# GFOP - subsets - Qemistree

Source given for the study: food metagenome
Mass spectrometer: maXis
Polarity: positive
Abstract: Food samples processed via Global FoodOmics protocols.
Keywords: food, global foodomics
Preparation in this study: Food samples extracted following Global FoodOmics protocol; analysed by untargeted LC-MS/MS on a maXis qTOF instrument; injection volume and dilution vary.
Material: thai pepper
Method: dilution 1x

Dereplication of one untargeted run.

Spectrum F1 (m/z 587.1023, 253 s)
271.041:171 317.065:763[C16H13O7+] 318.070:134 338.039:265[C16H11NaO7+•] 339.046:344[C16H12NaO7+] 340.047:70 391.036:186 409.046:227 501.105:111[C24H21O12+] 517.068:110 535.075:75[C23H19O15+] 543.110:269[C24H24NaO13+] 544.113:72 587.100:999[C25H24NaO15+ (precursor)]
Result: Ion C25H24NaO15+, likely [M+Na]+ of C25H24O15; structure open.
Candidates for C25H24O15 [M+Na]+, with the chance of each: Isorhamnetin 3-(6''-malonylglucoside), COc1cc(-c2oc3cc(O)cc(O)c3c(=O)c2OC2OC(COC(=O)CC(=O)O)C(O)C(O)C2O)ccc1O (0.24) | COc1cc(O)c2c(=O)c(OC3OC(COC(=O)CC(=O)O)C(O)C(O)C3O)c(-c3ccc(O)c(O)c3)oc2c1 (in silico) (0.12) | other (0.64)

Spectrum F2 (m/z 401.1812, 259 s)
81.071:290[C6H9+] 105.070:239[C8H9+] 107.087:276[C8H11+] 109.028:303[C6H5O2+] 109.065:999[C7H9O+] 109.101:409[C8H13+] 119.086:263[C9H11+] 121.065:363[C8H9O+] 127.039:281[C6H7O3+] 135.117:423[C10H15+] 137.096:294[C9H13O+] 159.118:252 177.126:245 261.148:241[C16H21O3+]
Result: Ion formula C19H29O9+; adduct and structure open.

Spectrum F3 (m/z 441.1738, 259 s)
193.120:38[C10H18NaO2+] 227.052:35 237.028:21 269.106:31 271.041:22 289.055:50 355.173:230[C16H28NaO7+] 356.176:45 379.173:28 389.149:45 397.184:896[C18H30NaO8+] 398.187:169 399.188:26 441.174:999[C19H30NaO10+ (precursor)]
Result: Ion C19H30NaO10+, likely [M+Na]+ of C19H30O10; structure open.

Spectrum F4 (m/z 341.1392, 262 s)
137.060:999[C8H9O2+] 161.060:148[C10H9O2+] 175.076:240[C11H11O2+] 191.086:169[C15H11+] 199.076:142[C13H11O2+] 203.085:118[C16H11+] 219.080:301[C16H11O+] 220.087:111 231.081:135[C17H11O+] 247.077:118[C17H11O2+] 251.107:475[C17H15O2+] 259.076:124[C18H11O2+] 277.086:112[C18H13O3+] 279.102:121[C18H15O3+]
Result: Ion formula C20H21O5+; adduct and structure open.

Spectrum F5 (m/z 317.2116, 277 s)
93.071:77[C7H9+] 95.086:91[C7H11+] 105.035:338 105.071:120[C8H9+] 107.085:78[C8H11+] 119.087:151 121.100:78 145.101:79[C11H13+] 147.116:142[C11H15+] 149.061:999[C9H9O2+] 150.064:89 159.117:92[C12H15+] 161.099:116 189.162:93
Result: Ion formula C20H29O3+; adduct and structure open.
Candidates for C20H28O3 [M+H]+, with the chance of each: hydroxyretinoate, CC(C=CC1=C(C)C(O)CCC1(C)C)=CC=CC(C)=CC(=O)O (0.27) | C=CC1(C)CC2CCC3C(C)(C(=O)O)CCCC3(C)C2=CC1=O (0.03) | CC(C=CC=C(C)C1C=C2C(C)(C)CCCC2(C)O1)=CC(=O)O (0.03) | other (0.67)

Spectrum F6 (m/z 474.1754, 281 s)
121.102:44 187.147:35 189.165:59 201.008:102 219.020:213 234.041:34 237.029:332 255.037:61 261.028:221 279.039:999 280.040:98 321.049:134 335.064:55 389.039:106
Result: Not annotated.

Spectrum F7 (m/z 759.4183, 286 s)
85.029:294[C4H5O2+] 109.101:191[C8H13+] 129.055:771[C6H9O3+] 145.050:367[C6H9O4+] 147.065:943[C6H11O4+] 147.117:206[C11H15+] 149.133:252[C11H17+] 159.117:192[C12H15+] 161.133:235[C12H17+] 163.148:239[C12H19+] 215.180:198[C16H23+] 269.228:209 271.242:999[C20H31+] 272.245:202
Result: Ion C38H63O15+, likely [M+H]+ of C38H62O15; structure open. Likely class: Prenol lipids.

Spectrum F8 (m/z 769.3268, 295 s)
245.062:60 287.038:206[C9H12NaO9+] 289.053:495[C9H14NaO9+] 290.057:48 503.264:270 504.265:79 505.277:186[C26H42NaO8+] 506.282:67 521.273:75 607.275:293 608.278:91 725.337:88[C34H54NaO15+] 726.337:34 769.327:999[C35H54NaO17+ (precursor)]
Result: Ion C35H54NaO17+, likely [M+Na]+ of C35H54O17; structure open.

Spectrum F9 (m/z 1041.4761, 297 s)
105.019:342[C3H5O4+] 127.039:348[C6H7O3+] 145.050:707[C6H9O4+] 149.133:122[C11H17+] 163.061:195[C6H11O5+] 177.164:98[C13H21+] 215.180:160[C16H23+] 231.050:518[C9H11O7+] 249.061:999[C9H13O8+] 250.065:97 271.243:800[C20H31+] 272.246:163 393.103:167[C15H21O12+] 411.114:225[C15H23O13+]
Result: Ion formula C47H77O25+; adduct and structure open. Likely class: Prenol lipids.

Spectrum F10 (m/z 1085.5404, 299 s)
85.029:122[C4H5O2+] 129.054:571[C6H9O3+] 145.050:209[C6H9O4+] 147.065:999[C6H11O4+] 163.060:206[C6H11O5+] 239.092:256[C12H15O5+] 255.086:127[C12H15O6+] 257.102:210[C12H17O6+] 271.243:232[C20H31+] 273.098:343[C12H17O7+] 275.112:252[C12H19O7+] 293.124:774[C12H21O8+] 309.118:602[C12H21O9+] 325.113:125[C12H21O10+]
Result: Neutral formula C50H84O25 ([M+H]+); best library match Capsianoside ii, SMILES C=CC(C)(CCC=C(C)CCC=C(C)CCC=C(C)COC1OC(C)C(O)C(OC2OC(COC3OC(C)C(O)C(O)C3O)C(O)C(O)C2O)C1O)OC1OC(CO)C(O)C(O)C1OC1OC(CO)C(O)C(O)C1O. A positional isomer or stereoisomer could give the same spectrum. Belongs to Lipids and lipid-like molecules > Prenol lipids.

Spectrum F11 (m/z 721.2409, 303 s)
85.029:519[C4H5O2+] 105.018:479[C3H5O4+] 111.045:529[C6H7O2+] 127.039:983[C6H7O3+] 129.055:895[C6H9O3+] 145.050:999[C6H9O4+] 147.065:771[C6H11O4+] 231.051:819[C9H11O7+] 237.076:320[C12H13O5+] 239.092:543[C12H15O5+] 249.061:681[C9H13O8+] 255.086:308[C12H15O6+] 275.112:335[C12H19O7+] 293.124:447[C12H21O8+]
Result: Ion C27H45O22+, likely [M+H]+ of C27H44O22; structure open. Likely class: Organooxygen compounds.

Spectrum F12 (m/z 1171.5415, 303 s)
127.039:278[C6H7O3+] 129.055:347[C6H9O3+] 145.050:390[C6H9O4+] 147.066:616[C6H11O4+] 213.040:229[C9H9O6+] 231.050:538[C9H11O7+] 239.092:237[C12H15O5+] 249.061:999[C9H13O8+] 271.243:294[C20H31+] 293.124:823[C12H21O8+] 359.098:420[C15H19O10+] 377.109:258[C15H21O11+] 395.119:543[C15H23O12+] 411.114:242[C15H23O13+]
Result: Ion formula C53H87O28+; adduct and structure open. Likely class: Prenol lipids.

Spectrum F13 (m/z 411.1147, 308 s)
81.035:64 85.029:460[C4H5O2+] 87.009:289[C3H3O3+] 97.029:158[C5H5O2+] 99.045:96[C5H7O2+] 105.019:353[C3H5O4+] 109.029:269[C6H5O2+] 127.040:999[C6H7O3+] 129.019:88[C5H5O4+] 145.049:364[C6H9O4+] 147.028:73[C5H7O5+] 159.029:188[C6H7O5+] 189.040:130[C7H9O6+] 231.051:260[C9H11O7+]
Result: Tentative composition C15H23O13+.
Candidates for C15H24O14 [M+H-H2O]+, with the chance of each: O=C(O)CC(=O)OCC1OC(OC2C(CO)OC(O)C(O)C2O)C(O)C(O)C1O (in silico) (0.11) | O=C(O)CC(=O)OCC1OC(OCC2OC(O)C(O)C(O)C2O)C(O)C(O)C1O (in silico) (0.06) | other (0.83)

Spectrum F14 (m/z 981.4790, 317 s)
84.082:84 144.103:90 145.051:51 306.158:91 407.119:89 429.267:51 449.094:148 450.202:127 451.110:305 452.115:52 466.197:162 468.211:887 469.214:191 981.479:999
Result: No confident match or formula.

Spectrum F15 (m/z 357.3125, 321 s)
72.082:180 121.102:42[C9H13+] 222.223:44 223.208:50 268.228:114[C16H30NO2+] 287.223:74 294.281:54 321.291:339[C20H37N2O+] 322.275:190[C20H36NO2+] 323.282:39 339.301:166[C20H39N2O2+] 340.286:999[C20H38NO3+] 341.290:151 357.312:440[C20H41N2O3+ (precursor)]
Result: Ion C20H41N2O3+, likely [M+H]+ of C20H40N2O3; structure open.
Candidates for C20H40N2O3 [M+H]+, with the chance of each: NCCCCNC(=O)CCCCCCCCCCCCCCC(=O)O (in silico) (0.15) | NCCCCNC(=O)CCCCCCCCC(=O)CCCCCCO (in silico) (0.05) | other (0.80)

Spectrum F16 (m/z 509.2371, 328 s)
203.059:31 245.066:69[C10H13O7+] 271.045:45[C11H11O8+] 287.037:86[C9H12NaO9+] 289.053:999[C9H14NaO9+] 290.058:94 291.060:43 506.342:110 509.239:186[C24H38NaO10+ (precursor)]
Result: Ion C24H38NaO10+, likely [M+Na]+ of C24H38O10; structure open.

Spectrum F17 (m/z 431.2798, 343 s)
93.071:370[C7H9+] 95.086:306[C7H11+] 105.071:304[C8H9+] 107.088:320 119.086:944[C9H11+] 121.102:828[C9H13+] 131.085:318[C10H11+] 133.101:502[C10H13+] 145.102:999[C11H13+] 147.117:376[C11H15+] 149.133:403[C11H17+] 159.117:614[C12H15+] 173.133:284[C13H17+] 189.164:469[C14H21+]
Result: Ion formula C26H39O5+; adduct and structure open.

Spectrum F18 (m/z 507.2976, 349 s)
81.071:17 95.086:28 109.102:21 121.102:22 135.046:45 135.118:50[C10H15+] 145.028:53[C9H5O2+] 163.039:999[C9H7O3+] 164.043:78 181.050:147[C9H9O4+] 217.199:17 235.208:28 327.252:162[C19H35O4+] 328.258:29
Result: Ion formula C28H43O8+; adduct and structure open.

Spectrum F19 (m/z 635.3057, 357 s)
203.054:24 243.048:75[C8H12NaO7+] 245.061:101 271.043:24 287.038:445[C9H12NaO9+] 288.043:64 289.054:999[C9H14NaO9+] 290.057:102 369.239:36 371.257:30 387.252:106 591.316:97[C30H48NaO10+] 592.321:35 635.307:607[C31H48NaO12+ (precursor)]
Result: Ion C31H48NaO12+, likely [M+Na]+ of C31H48O12; structure open.

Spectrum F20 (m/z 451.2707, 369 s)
83.086:49[C6H11+] 111.119:39 123.117:38 135.116:101[C10H15+] 147.117:61[C11H15+] 161.133:65[C12H17+] 163.040:999[C9H7O3+] 164.043:126 181.051:215[C9H9O4+] 182.055:39 217.195:105[C16H25+] 235.206:116[C16H27O+] 253.218:77 407.119:46
Result: Ion C25H39O7+, likely [M+H]+ of C25H38O7; structure open.
Candidates for C25H38O7 [M+H]+, with the chance of each: O=C(O)CCCCCCCCC(CCCCCCO)OC(=O)C=Cc1ccc(O)c(O)c1 (in silico) (0.11) | other (0.89)

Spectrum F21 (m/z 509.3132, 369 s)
97.102:74[C7H13+] 109.101:87[C8H13+] 121.102:101[C9H13+] 133.101:81[C10H13+] 135.117:126[C10H15+] 147.044:999[C9H7O2+] 147.118:98[C11H15+] 148.048:118 161.135:118 165.055:164[C9H9O3+] 217.196:277[C16H25+] 235.207:186[C16H27O+] 327.253:900[C19H35O4+] 328.258:201
Result: Ion C28H45O8+, likely [M+H]+ of C28H44O8; structure open.

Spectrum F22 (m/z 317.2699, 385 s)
81.070:550[C6H9+] 95.086:906[C7H11+] 107.086:585[C8H11+] 109.102:909[C8H13+] 119.087:485 121.101:771[C9H13+] 123.117:499[C9H15+] 133.103:665 135.117:999[C10H15+] 147.118:662 149.060:494 161.133:436[C12H17+] 217.196:886[C16H25+] 235.207:591[C16H27O+]
Result: Ion C18H37O4+, likely [M+H]+ of C18H36O4; structure open.
Candidates for C18H36O4 [M+H]+, with the chance of each: 9,18-dihydroxyoctadecanoic acid, O=C(O)CCCCCCCC(O)CCCCCCCCCO (0.09) | 11,18-dihydroxyoctadecanoic acid, O=C(O)CCCCCCCCCC(O)CCCCCCCO (0.07) | 10,18-dihydroxyoctadecanoic acid, O=C(O)CCCCCCCCC(O)CCCCCCCCO (0.06) | other (0.78)

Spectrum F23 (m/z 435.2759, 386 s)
95.087:39 109.102:37 119.050:53[C8H7O+] 121.102:39 133.102:39 135.118:64[C10H15+] 147.045:999[C9H7O2+] 147.117:43[C11H15+] 148.048:121 161.133:40[C12H17+] 165.055:278[C9H9O3+] 217.196:104[C16H25+] 235.206:91[C16H27O+] 253.217:55[C16H29O2+]
Result: Ion C25H39O6+, likely [M+H]+ of C25H38O6; structure open.

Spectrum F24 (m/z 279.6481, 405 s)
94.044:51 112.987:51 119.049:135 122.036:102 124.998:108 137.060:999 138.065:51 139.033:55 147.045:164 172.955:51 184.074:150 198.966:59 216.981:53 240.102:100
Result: Not annotated.

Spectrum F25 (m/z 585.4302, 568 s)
119.086:482[C9H11+] 133.102:454[C10H13+] 145.101:573[C11H13+] 157.102:490[C12H13+] 159.117:472[C12H15+] 165.091:420[C10H13O2+] 171.117:355[C13H15+] 175.149:370[C13H19+] 185.133:340[C14H17+] 221.154:659[C14H21O2+] 352.241:536[C24H32O2+•] 491.354:409[C33H47O3+] 504.361:999[C34H48O3+•] 505.365:366
Result: Tentative composition C40H57O3+.
Candidates for C40H56O3 [M+H]+, with the chance of each: Antheraxanthin, CC(C=CC=C(C)C=CC1=C(C)CC(O)CC1(C)C)=CC=CC=C(C)C=CC=C(C)C=CC12OC1(C)CC(O)CC2(C)C (0.14) | capsanthin, CC(C=CC=C(C)C=CC(=O)C1(C)CC(O)CC1(C)C)=CC=CC=C(C)C=CC=C(C)C=CC1=C(C)CC(O)CC1(C)C (0.08) | Flavoxanthin, CC(C=CC=C(C)C=CC1C(C)=CC(O)CC1(C)C)=CC=CC=C(C)C=CC=C(C)C1C=C2C(C)(C)CC(O)CC2(C)O1 (0.04) | other (0.74)

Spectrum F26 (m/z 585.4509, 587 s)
121.102:100[C9H13+] 133.102:114[C10H13+] 135.117:137[C10H15+] 145.101:91[C11H13+] 147.116:113[C11H15+] 149.133:103[C11H17+] 173.133:83[C13H17+] 215.180:84[C16H23+] 261.220:103 307.227:197[C19H31O3+] 335.258:197[C21H35O3+] 493.404:95[C34H53O2+] 567.441:152[C37H59O4+] 585.452:999[C37H61O5+ (precursor)]
Result: Tentative composition C37H61O5+.

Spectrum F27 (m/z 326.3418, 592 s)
266.280:45 284.296:999[C18H38NO+] 285.297:254 286.297:47 324.327:239 326.345:94[C21H44NO+ (precursor)]
Result: Ion formula C21H44NO+; adduct and structure open.
Candidates for C21H43NO [M+H]+, with the chance of each: N-propan-2-yloctadecanamide, CCCCCCCCCCCCCCCCCC(=O)NC(C)C (0.11) | 16-methyl-N-propan-2-ylheptadecanamide, CC(C)CCCCCCCCCCCCCCC(=O)NC(C)C (0.03) | other (0.86)

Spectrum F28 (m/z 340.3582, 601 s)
71.051:5 88.076:100[C4H10NO+] 130.123:6[C7H16NO+] 270.318:5 338.343:9 340.358:999[C22H46NO+ (precursor)]
Result: Ion C22H46NO+, likely [M+H]+ of C22H45NO; structure open.
Candidates for C22H45NO [M+H]+, with the chance of each: N-octadecylbutanamide, CCCCCCCCCCCCCCCCCCNC(=O)CCC (0.11) | 4-octadecylmorpholine, CCCCCCCCCCCCCCCCCCN1CCOCC1 (0.06) | 2-methyl-N-octadecylpropanamide, CCCCCCCCCCCCCCCCCCNC(=O)C(C)C (0.03) | other (0.80)

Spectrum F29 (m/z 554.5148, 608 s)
121.101:118[C9H13+] 135.117:66[C10H15+] 247.241:54 264.269:292[C18H34N+] 265.274:53 272.257:146 282.280:527[C18H36NO+] 283.282:99 296.262:51 518.496:121[C34H64NO2+] 536.506:999[C34H66NO3+] 537.508:470 538.510:64 551.637:105
Result: Ion C34H68NO4+, likely [M+H]+ of C34H67NO4; structure open. Likely class: Sphingolipids.

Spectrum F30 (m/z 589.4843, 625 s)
95.086:217[C7H11+] 109.102:182[C8H13+] 121.103:158 135.118:257[C10H15+] 149.133:160[C11H17+] 261.221:490[C18H29O+] 311.259:797[C19H35O3+] 312.261:165 335.259:621[C21H35O3+] 336.265:153 337.272:271 571.471:396[C37H63O4+] 572.476:259 589.483:999[C37H65O5+ (precursor)]
Result: Ion formula C37H65O5+; adduct and structure open. Likely class: Glycerolipids.

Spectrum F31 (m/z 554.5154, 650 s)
107.087:47 121.101:81[C9H13+] 135.117:63[C10H15+] 264.269:315[C18H34N+] 265.272:77 272.260:178[C16H34NO2+] 282.279:582[C18H36NO+] 283.283:113 300.288:47 518.494:79[C34H64NO2+] 536.505:999[C34H66NO3+] 537.508:429 538.511:58 554.516:50[C34H68NO4+ (precursor)]
Result: Ion C34H68NO4+, likely [M+H]+ of C34H67NO4; structure open. Likely class: Sphingolipids.

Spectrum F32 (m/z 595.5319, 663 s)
95.087:63 97.101:57[C7H13+] 121.102:64[C9H13+] 239.235:56 257.248:59[C16H33O2+] 265.252:133[C18H33O+] 313.274:999[C19H37O3+] 314.276:187 339.290:958[C21H39O3+] 340.295:240 341.302:54 577.520:256[C37H69O4+] 578.528:133 593.276:119
Result: Tentative composition C37H71O5+.
